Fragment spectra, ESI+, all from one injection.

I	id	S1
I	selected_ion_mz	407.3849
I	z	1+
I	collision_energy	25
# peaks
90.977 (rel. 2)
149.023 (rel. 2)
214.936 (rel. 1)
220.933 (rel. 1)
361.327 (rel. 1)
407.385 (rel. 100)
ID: No confident match or formula. RT = 5.2 min

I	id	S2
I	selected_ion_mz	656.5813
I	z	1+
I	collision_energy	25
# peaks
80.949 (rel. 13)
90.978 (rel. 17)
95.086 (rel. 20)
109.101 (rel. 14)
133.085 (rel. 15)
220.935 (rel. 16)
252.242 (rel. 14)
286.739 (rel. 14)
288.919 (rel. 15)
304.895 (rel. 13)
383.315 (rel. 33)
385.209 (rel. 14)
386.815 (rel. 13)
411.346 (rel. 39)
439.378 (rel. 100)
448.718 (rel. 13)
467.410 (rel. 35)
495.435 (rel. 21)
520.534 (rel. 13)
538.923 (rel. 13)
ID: triacylglycerol; TG 36:0; C39H74O6; [M+NH4]+. RT = 5.0 min.
Peak formulas, by exact mass: 95.086: C7H11+ | 109.101: C8H13+ | 383.315: C23H43O4+ | 411.346: C25H47O4+ | 439.378: C27H51O4+ | 467.410: C29H55O4+

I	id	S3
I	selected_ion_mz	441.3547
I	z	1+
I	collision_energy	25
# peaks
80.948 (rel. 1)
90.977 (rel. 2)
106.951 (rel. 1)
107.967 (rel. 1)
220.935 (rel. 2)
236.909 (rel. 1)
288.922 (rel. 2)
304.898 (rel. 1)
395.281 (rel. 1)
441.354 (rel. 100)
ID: No annotation. RT = 5.1 min

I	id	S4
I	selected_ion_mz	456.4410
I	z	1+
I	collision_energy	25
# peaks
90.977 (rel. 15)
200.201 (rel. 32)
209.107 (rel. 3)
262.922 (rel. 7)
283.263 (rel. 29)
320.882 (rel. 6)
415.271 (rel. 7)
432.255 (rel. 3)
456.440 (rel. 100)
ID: Unassigned. RT = 5.1 min

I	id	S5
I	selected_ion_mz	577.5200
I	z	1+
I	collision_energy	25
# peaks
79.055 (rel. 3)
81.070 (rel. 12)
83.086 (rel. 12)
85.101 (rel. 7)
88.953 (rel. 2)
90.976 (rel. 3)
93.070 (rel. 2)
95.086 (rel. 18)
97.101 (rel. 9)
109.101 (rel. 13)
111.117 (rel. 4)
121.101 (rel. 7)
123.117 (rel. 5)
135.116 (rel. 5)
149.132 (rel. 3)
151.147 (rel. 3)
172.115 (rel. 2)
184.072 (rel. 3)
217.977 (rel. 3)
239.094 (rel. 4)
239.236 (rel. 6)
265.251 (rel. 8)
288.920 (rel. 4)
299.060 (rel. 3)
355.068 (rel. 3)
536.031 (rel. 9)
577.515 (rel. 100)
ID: No annotation. RT = 5.3 min

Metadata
Species: Homo sapiens
Instrument: ABI Sciex 6600 TripleTOF
Run details: material: Cultured cells; strain: PLC/PRF/5 (PLC) hepatocellular carcinoma cell line; genotype: circLARP2 knockout; chromatography: HILIC; ACQUITY UPLC BEH Amide (100 x 2.1mm,1.7um)
Study: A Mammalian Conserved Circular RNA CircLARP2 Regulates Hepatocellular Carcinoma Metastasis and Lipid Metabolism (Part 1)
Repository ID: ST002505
